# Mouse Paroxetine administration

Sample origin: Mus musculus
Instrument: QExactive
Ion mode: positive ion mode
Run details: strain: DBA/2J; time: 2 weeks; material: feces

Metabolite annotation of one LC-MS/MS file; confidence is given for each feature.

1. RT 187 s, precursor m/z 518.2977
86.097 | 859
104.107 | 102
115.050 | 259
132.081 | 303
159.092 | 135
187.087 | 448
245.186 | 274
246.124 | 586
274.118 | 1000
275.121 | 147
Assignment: C26H40N5O6+; most likely C26H39N5O6 as [M+H]+. No structure assigned.
Assigned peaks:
  m/z 86.097 C5H12N+
  m/z 104.107 C5H14NO+
  m/z 115.050 C4H7N2O2+
  m/z 132.081 C9H10N+
  m/z 159.092 C10H11N2+
  m/z 187.087 C11H11N2O+
  m/z 245.186 C12H25N2O3+
  m/z 246.124 C13H16N3O2+
  m/z 274.118 C14H16N3O3+

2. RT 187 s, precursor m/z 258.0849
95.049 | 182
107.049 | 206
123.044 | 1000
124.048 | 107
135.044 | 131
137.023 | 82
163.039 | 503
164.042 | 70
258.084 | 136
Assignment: No confident match or formula.

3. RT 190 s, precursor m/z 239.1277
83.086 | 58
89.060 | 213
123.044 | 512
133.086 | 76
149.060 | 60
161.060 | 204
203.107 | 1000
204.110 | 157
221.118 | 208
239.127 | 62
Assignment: C13H19O4+; most likely C13H18O4 as [M+H]+. No structure assigned.
Assigned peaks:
  m/z 83.086 C6H11+
  m/z 89.060 C4H9O2+
  m/z 123.044 C7H7O2+
  m/z 133.086 C6H13O3+
  m/z 149.060 C9H9O2+ loss of C4H10O2
  m/z 161.060 C10H9O2+ loss of C3H10O2
  m/z 203.107 C13H15O2+ loss of 2 H2O
  m/z 221.118 C13H17O3+ loss of H2O
  m/z 239.127 C13H19O4+ (precursor)

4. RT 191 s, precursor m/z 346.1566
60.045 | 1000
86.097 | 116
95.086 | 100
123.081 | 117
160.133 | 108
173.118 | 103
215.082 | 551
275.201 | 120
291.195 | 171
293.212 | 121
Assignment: C21H20N3O2+; most likely C21H19N3O2 as [M+H]+. No structure assigned.
Ranked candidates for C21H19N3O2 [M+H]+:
  O=C(O)C1Cc2c([nH]c3ccccc23)C(Cc2c[nH]c3ccccc23)N1: 0.48
  O=C(O)C1Cc2c([nH]c3ccccc23)C(Cc2cc3ccccc3[nH]2)N1: 0.07
  O=C1NC(Cc2c[nH]c3ccccc23)C(=O)N2Cc3ccccc3CC12: 0.03
  other: 0.42
Assigned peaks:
  m/z 60.045 C2H6NO+
  m/z 86.097 C5H12N+
  m/z 95.086 C7H11+
  m/z 123.081 C8H11O+
  m/z 215.082 C12H11N2O2+

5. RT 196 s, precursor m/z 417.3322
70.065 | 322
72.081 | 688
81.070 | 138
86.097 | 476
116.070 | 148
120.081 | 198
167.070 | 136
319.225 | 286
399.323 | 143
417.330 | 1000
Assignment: Composition C22H45N2O5+; not identified further.
Assigned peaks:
  m/z 70.065 C4H8N+
  m/z 72.081 C4H10N+
  m/z 81.070 C6H9+
  m/z 86.097 C5H12N+
  m/z 116.070 C5H10NO2+
  m/z 167.070 C9H11O3+
  m/z 399.323 C22H43N2O4+ loss of H2O
  m/z 417.330 C22H45N2O5+ (precursor)

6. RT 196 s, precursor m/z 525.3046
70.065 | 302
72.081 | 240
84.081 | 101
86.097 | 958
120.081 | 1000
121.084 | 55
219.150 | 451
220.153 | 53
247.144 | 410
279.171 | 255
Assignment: Composition C29H41N4O5+; not identified further.
Assigned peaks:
  m/z 70.065 C4H8N+
  m/z 72.081 C4H10N+
  m/z 84.081 C5H10N+
  m/z 86.097 C5H12N+
  m/z 219.150 C13H19N2O+
  m/z 247.144 C14H19N2O2+
  m/z 279.171 C15H23N2O3+

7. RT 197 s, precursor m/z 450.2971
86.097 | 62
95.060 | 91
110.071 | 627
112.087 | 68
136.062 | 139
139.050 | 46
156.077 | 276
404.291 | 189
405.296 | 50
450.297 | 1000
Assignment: C24H40N3O5+; most likely C24H39N3O5 as [M+H]+. No structure assigned.
Assigned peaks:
  m/z 86.097 C5H12N+
  m/z 95.060 C5H7N2+
  m/z 110.071 C5H8N3+
  m/z 112.087 C5H10N3+
  m/z 139.050 C6H7N2O2+
  m/z 156.077 C6H10N3O2+
  m/z 404.291 C23H38N3O3+ loss of CH2O2
  m/z 450.297 C24H40N3O5+ (precursor)

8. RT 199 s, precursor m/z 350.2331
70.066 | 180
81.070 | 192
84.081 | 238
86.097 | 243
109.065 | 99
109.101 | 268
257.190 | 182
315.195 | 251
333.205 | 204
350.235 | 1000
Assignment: Composition C20H32NO4+; not identified further.
Assigned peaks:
  m/z 81.070 C6H9+
  m/z 109.065 C7H9O+
  m/z 109.101 C8H13+
  m/z 257.190 C18H25O+ loss of C2H7NO3
  m/z 315.195 C20H27O3+ loss of H2O + NH3
  m/z 333.205 C20H29O4+ loss of NH3
  m/z 350.235 C20H32NO4+ (precursor)

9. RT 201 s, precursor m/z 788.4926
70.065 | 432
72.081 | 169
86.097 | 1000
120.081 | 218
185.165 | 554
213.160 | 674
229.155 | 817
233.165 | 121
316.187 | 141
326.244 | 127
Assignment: C40H66N7O9+; most likely C40H65N7O9 as [M+H]+. No structure assigned.
Assigned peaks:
  m/z 70.065 C4H8N+
  m/z 72.081 C4H10N+
  m/z 86.097 C5H12N+
  m/z 185.165 C10H21N2O+
  m/z 213.160 C11H21N2O2+
  m/z 229.155 C11H21N2O3+
  m/z 233.165 C14H21N2O+
  m/z 326.244 C17H32N3O3+

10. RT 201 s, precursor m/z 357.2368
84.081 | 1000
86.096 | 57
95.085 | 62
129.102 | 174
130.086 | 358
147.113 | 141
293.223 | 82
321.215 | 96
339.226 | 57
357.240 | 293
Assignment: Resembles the [M+H]+ spectrum of FA 12:2 amide of lysine (m/z 325.2486); the precursor differs by +O2. Ion C18H33N2O5+, neutral C18H32N2O5. Likely change: two more oxygens. The scaffold is a hypothesis.
Assigned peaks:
  m/z 84.081 C5H10N+
  m/z 86.096 C5H12N+
  m/z 95.085 C7H11+
  m/z 129.102 C6H13N2O+
  m/z 130.086 C6H12NO2+
  m/z 147.113 C6H15N2O2+
  m/z 339.226 C18H31N2O4+ loss of H2O
  m/z 357.240 C18H33N2O5+ (precursor)

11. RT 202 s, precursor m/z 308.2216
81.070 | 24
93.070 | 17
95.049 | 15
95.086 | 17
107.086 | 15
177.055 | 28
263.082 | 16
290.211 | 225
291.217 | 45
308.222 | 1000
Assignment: Composition C18H30NO3+; not identified further.
Assigned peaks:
  m/z 81.070 C6H9+
  m/z 93.070 C7H9+
  m/z 95.049 C6H7O+
  m/z 95.086 C7H11+
  m/z 107.086 C8H11+
  m/z 290.211 C18H28NO2+ loss of H2O
  m/z 308.222 C18H30NO3+ (precursor)

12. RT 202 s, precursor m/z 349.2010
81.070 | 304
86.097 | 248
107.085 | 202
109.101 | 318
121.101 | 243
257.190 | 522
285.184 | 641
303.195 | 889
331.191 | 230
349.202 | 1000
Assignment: Formula C20H28O5 ([M+H]+), rings plus double bonds: 7. No structure assigned.
Assigned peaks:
  m/z 81.070 C6H9+
  m/z 107.085 C8H11+
  m/z 109.101 C8H13+
  m/z 121.101 C9H13+
  m/z 257.190 C18H25O+ loss of C2H4O4
  m/z 285.184 C19H25O2+ loss of CH2O2 + H2O
  m/z 303.195 C19H27O3+ loss of CH2O2
  m/z 331.191 C20H27O4+ loss of H2O
  m/z 349.202 C20H29O5+ (precursor)
